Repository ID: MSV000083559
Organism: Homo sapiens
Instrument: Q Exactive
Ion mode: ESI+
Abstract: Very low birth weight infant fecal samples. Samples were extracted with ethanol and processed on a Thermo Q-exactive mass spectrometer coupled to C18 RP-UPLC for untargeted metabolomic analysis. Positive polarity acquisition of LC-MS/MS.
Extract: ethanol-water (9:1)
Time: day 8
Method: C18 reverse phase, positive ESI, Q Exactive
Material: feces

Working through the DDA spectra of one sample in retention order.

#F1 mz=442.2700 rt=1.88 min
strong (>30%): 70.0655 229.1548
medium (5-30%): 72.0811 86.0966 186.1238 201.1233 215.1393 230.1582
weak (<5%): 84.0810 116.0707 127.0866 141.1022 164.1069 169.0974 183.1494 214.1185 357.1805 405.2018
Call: Peaks explained: 229.1548 C11H21N2O3+, 70.0655 C4H8N+. C20H36N5O6+; most likely C20H35N5O6 as [M+H]+. No structure assigned.
Candidates for C20H35N5O6 [M+H]+, with the chance of each: CCC(C)C(NC(=O)C1CCCN1C(=O)C(NC(=O)C(N)CC(N)=O)C(C)C)C(=O)O (in silico), p=0.10 | CC(C)CC(NC(=O)C1CCCN1C(=O)C(NC(=O)C(N)CC(N)=O)C(C)C)C(=O)O (in silico), p=0.05 | not listed, p=0.85

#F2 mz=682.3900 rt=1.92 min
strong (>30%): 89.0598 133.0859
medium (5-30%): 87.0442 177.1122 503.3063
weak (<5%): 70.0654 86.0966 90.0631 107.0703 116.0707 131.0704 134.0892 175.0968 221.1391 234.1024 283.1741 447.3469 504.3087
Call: C28H60NO17+; most likely C28H56O17 as [M+NH4]+. No structure assigned.
Candidates for C28H56O17 [M+NH4]+, with the chance of each: OCCOCCOCCOCCOCCOCCOCCOCCOCCOCCOCCOC1OC(CO)C(O)C(O)C1O (in silico), p=0.16 | not listed, p=0.84

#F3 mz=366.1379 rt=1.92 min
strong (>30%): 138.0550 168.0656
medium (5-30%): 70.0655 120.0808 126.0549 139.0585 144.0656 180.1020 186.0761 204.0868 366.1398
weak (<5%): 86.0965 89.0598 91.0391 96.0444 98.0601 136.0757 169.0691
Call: Fragments: 168.0656 C8H10NO3+, 138.0550 C7H8NO2+. Gal.beta.1-4GlcNAc, CC(=O)NC1C(O)OC(CO)C(OC2OC(CO)C(O)C(O)C2O)C1O or a close isomer (C14H25NO11, [M+H-H2O]+).
Candidates for C14H25NO11 [M+H-H2O]+, with the chance of each: Gal.beta.1-4GlcNAc, CC(=O)NC1C(O)OC(CO)C(OC2OC(CO)C(O)C(O)C2O)C1O, p=0.32 | Glycan Lacto-N-biose, CC(=O)NC1C(O)OC(CO)C(O)C1OC1OC(CO)C(O)C(O)C1O, p=0.06 | not listed, p=0.62

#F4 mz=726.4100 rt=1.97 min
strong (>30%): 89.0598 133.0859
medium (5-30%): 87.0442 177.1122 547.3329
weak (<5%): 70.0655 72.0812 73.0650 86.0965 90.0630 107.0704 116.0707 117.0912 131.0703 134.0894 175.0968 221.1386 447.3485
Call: C30H64NO18+; most likely C30H60O18 as [M+NH4]+. No structure assigned.
Candidates for C30H60O18 [M+NH4]+, with the chance of each: OCCOCCOCCOCCOCCOCCOCCOCCOCCOCCOCCOCCOC1OC(CO)C(O)C(O)C1O (in silico), p=0.18 | not listed, p=0.82

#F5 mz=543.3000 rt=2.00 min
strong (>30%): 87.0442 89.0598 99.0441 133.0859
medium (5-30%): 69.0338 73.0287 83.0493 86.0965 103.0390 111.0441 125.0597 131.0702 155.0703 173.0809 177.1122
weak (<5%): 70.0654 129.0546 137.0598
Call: Assigned ions: 133.0859 C6H13O3+, 99.0441 C5H7O2+, 89.0598 C4H9O2+, 87.0442 C4H7O2+. C24H47O13+; most likely C24H46O13 as [M+H]+. No structure assigned.
Candidates for C24H46O13 [M+H]+, with the chance of each: OCCOCCOCCOCCOCCOC1COC2C(OCCOCCOCCOCCO)COC12 (in silico), p=0.09 | O=C(O)CCCCC(=O)OCCOCCOCCOCCOCCOCCOCCOCCOCCO, p=0.04 | not listed, p=0.87

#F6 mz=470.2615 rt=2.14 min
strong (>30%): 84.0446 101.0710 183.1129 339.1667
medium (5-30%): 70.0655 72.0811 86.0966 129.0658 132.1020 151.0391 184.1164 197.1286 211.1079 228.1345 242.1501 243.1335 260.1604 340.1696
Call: Assigned ions: 183.1129 C9H15N2O2+, 101.0710 C4H9N2O+. C21H36N5O7+; most likely C21H35N5O7 as [M+H]+. No structure assigned. Likely class: Polypeptides.

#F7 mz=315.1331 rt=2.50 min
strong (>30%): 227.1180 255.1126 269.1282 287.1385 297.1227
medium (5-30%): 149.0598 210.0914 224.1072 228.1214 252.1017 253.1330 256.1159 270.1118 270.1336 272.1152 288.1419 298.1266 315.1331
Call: Fragments: 287.1385 C16H19N2O3+, 269.1282 C16H17N2O2+, 255.1126 C15H15N2O2+, 227.1180 C14H15N2O+. C17H19N2O4+; most likely C17H18N2O4 as [M+H]+. No structure assigned.
Candidates for C17H18N2O4 [M+H]+, with the chance of each: C=CC1=C(C)C(=O)NC1=Cc1[nH]c(C=O)c(CCC(=O)O)c1C, p=0.18 | C=CC1=C(C)C(=Cc2[nH]c(C=O)c(CCC(=O)O)c2C)NC1=O, p=0.09 | not listed, p=0.73

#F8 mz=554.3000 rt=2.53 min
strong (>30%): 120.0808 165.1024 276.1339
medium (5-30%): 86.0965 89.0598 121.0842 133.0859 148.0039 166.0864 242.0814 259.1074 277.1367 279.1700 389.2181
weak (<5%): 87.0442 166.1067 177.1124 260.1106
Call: Peaks explained: 276.1339 C14H18N3O3+, 259.1074 C14H15N2O3+, 242.0814 C14H12NO3+, 165.1024 C9H13N2O+, 120.0808 C8H10N+, 86.0965 C5H12N+. C29H40N5O6+; most likely C29H39N5O6 as [M+H]+. No structure assigned.
Candidates for C29H39N5O6 [M+H]+, with the chance of each: CC(C)CC(NC(=O)C(CCC(N)=O)NC(=O)C(N)Cc1ccccc1)C(=O)NC(Cc1ccccc1)C(=O)O (in silico), p=0.11 | CCC(C)C(NC(=O)C(CCC(N)=O)NC(=O)C(N)Cc1ccccc1)C(=O)NC(Cc1ccccc1)C(=O)O (in silico), p=0.06 | not listed, p=0.83

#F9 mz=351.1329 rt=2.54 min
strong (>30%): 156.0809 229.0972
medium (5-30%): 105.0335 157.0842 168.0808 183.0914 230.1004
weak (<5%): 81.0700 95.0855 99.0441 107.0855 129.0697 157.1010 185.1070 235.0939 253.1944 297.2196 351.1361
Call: Not annotated.

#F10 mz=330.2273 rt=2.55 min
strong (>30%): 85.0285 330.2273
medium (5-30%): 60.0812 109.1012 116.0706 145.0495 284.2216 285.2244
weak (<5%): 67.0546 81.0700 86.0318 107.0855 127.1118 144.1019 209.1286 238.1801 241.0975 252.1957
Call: Lipid: CAR 10:1;O (C17H31NO5, [M+H]+). Only the carbons, unsaturation and extra oxygens of the chain are known.

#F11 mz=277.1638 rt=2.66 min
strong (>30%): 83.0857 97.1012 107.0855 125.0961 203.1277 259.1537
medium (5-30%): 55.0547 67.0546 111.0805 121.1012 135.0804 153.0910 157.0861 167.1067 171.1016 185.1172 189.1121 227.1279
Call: C13H25O6+; most likely C13H24O6 as [M+H]+. No structure assigned.
Candidates for C13H24O6 [M+H]+, with the chance of each: 9-O-(2,3-dihydroxypropyl) 1-O-methyl nonanedioate, COC(=O)CCCCCCCC(=O)OCC(O)CO (in silico), p=0.14 | not listed, p=0.86

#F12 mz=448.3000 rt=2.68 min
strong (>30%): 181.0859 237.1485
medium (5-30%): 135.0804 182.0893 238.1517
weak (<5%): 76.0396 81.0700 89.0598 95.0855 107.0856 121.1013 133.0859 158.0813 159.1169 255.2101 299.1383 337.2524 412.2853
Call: No confident match or formula.

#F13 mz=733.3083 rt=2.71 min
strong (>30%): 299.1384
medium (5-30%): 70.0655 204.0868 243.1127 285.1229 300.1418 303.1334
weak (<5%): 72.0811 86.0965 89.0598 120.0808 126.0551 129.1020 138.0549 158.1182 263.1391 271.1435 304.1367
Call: Unknown.

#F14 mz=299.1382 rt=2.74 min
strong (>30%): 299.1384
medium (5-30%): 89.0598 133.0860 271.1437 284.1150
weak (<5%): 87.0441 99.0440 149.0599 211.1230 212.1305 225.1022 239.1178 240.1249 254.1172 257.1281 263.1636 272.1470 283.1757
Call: The ion is C17H19N2O3+. May be an in-source fragment.

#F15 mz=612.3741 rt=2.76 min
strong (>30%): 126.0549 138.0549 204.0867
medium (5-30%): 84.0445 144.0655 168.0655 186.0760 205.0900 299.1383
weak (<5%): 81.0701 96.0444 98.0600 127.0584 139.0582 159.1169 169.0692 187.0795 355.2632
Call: C32H54NO10+; most likely C32H53NO10 as [M+H]+. No structure assigned. Likely class: Steroids and steroid derivatives.
Candidates for C32H53NO10 [M+H]+, with the chance of each: CC(=O)NC1C(OC2CCC3(C)C(C2)C(O)C(O)C2C4CCC(C(C)CCC(=O)O)C4(C)CCC23)OC(CO)C(O)C1O, p=0.17 | CC(=O)NC1C(OC2CCC3(C)C(C2)CC(O)C2C3CC(O)C3(C)C(C(C)CCC(=O)O)CCC23)OC(CO)C(O)C1O, p=0.11 | CC(=O)NC1C(OC2C(O)C3C4CCC(C(C)CCC(=O)O)C4(C)CCC3C3(C)CCC(O)CC23)OC(CO)C(O)C1O (in silico), p=0.06 | not listed, p=0.66

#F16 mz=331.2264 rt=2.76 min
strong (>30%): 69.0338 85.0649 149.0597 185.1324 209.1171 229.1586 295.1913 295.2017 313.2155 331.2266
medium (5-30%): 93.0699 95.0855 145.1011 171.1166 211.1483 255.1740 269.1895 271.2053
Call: The ion is C21H31O3+.

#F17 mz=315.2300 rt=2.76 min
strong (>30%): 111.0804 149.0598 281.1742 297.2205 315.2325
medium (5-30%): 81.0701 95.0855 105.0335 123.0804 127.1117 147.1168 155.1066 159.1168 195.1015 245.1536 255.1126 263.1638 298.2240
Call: The ion is C21H31O2+.
Candidates for C21H30O2 [M+H]+, with the chance of each: 7-Dehydropregnenolone, CC(=O)C1CCC2C3=CC=C4CC(O)CCC4(C)C3CCC12C, p=0.27 | not listed, p=0.73

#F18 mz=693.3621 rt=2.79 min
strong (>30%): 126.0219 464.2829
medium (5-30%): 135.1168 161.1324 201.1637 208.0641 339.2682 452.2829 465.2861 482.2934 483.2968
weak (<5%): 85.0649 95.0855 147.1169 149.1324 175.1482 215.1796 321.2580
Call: Fragments: 339.2682 C24H35O+, 208.0641 C7H14NO4S+, 201.1637 C15H21+, 161.1324 C12H17+, 135.1168 C10H15+, 126.0219 C2H8NO3S+. C32H57N2O12S+; most likely C32H53NO12S as [M+NH4]+. No structure assigned.
Candidates for C32H53NO12S [M+NH4]+, with the chance of each: CC(CCC(=O)NCCS(=O)(=O)O)C1CCC2C3CC(O)C4CC(OC5OC(C(=O)O)C(O)C(O)C5O)CCC4(C)C3CCC12C, p=0.05 | CC(CCC(=O)NCCS(=O)(=O)O)C1CCC2C3C(O)CC4CC(OC5OC(C(=O)O)C(O)C(O)C5O)CCC4(C)C3CCC12C (in silico), p=0.05 | CC(CCC(=O)NCCS(=O)(=O)O)C1CCC2C3C(OC4OC(C(=O)O)C(O)C(O)C4O)CC4CC(O)CCC4(C)C3CCC12C (in silico), p=0.03 | not listed, p=0.87

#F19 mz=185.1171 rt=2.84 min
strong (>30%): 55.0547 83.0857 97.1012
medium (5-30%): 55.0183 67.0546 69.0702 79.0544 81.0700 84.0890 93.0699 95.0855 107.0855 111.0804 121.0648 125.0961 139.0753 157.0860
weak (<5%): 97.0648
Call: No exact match. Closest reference: Suberic acid, O=C(O)CCCCCCC(=O)O ([M+H-H2O]+ 157.0859), shifted by +28.0313 (+C2H4). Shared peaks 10, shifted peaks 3. Ion formula C10H17O3+. The formula is firmer than the structure.

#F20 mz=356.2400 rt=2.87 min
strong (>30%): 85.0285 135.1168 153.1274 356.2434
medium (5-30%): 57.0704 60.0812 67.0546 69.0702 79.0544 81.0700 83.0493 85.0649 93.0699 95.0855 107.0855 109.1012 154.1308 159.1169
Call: Assigned ions: 153.1274 C10H17O+, 135.1168 C10H15+, 85.0285 C4H5O2+. C19H34NO5+; most likely C19H33NO5 as [M+H]+. No structure assigned.

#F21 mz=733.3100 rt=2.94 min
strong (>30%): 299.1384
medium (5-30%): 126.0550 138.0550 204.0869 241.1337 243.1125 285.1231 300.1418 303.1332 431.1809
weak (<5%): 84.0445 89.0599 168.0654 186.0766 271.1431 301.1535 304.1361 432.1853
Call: Unassigned.

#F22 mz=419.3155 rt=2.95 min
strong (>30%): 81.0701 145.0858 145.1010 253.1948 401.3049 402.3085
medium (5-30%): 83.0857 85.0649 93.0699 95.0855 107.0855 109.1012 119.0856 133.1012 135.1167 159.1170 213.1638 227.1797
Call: Fragment formulas: 401.3049 C26H41O3+, 145.1010 C11H13+, 119.0856 C9H11+, 107.0855 C8H11+, 95.0855 C7H11+, 93.0699 C7H9+. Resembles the [M+H-2H2O]+ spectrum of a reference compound (CC(CCCC(CO)C(=O)O)C1CCC2C3C(O)CC4CC(O)CCC4(C)C3CC(O)C12C, m/z 431.3156); the precursor differs by -C. (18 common, 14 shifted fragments) Ion formula C26H43O4+. The formula is firmer than the structure.

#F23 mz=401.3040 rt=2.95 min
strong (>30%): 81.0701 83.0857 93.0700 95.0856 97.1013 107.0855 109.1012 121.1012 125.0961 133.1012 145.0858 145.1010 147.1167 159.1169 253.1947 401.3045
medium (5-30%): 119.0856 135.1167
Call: The ion is C26H41O3+. Possibly an in-source product of F22.

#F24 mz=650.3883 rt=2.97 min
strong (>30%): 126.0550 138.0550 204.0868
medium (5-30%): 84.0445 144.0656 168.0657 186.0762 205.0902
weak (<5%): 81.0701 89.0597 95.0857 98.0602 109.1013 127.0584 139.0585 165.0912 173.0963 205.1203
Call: The ion is C35H56NO10+.

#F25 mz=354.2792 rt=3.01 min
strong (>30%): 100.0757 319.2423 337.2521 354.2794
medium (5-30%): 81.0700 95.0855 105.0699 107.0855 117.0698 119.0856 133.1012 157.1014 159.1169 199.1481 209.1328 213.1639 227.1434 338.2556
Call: Tentative composition C24H36NO+. This ion alone may not settle the call.

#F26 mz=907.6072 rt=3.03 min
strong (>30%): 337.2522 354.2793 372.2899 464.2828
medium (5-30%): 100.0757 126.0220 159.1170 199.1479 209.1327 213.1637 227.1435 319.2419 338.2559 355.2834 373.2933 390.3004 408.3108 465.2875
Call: No annotation.

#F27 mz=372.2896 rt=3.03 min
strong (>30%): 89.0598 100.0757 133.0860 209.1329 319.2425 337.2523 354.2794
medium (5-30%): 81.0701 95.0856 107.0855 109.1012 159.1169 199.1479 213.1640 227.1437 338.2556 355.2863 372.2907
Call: The ion is C24H38NO2+. Possibly an in-source product of F26.

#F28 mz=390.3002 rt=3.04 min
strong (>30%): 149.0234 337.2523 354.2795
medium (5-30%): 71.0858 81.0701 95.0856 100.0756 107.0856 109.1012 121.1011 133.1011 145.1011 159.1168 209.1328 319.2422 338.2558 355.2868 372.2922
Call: Peaks explained: 354.2795 C24H36NO+, 337.2523 C24H33O+, 319.2422 C24H31+, 149.0234 C8H5O3+. The ion is C24H40NO3+.

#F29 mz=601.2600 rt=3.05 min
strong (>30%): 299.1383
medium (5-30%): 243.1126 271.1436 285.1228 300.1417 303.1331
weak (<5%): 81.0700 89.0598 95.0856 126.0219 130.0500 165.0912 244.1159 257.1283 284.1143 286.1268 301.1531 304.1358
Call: The ion is C33H37N4O7+. Likely class: Tetrapyrroles and derivatives.
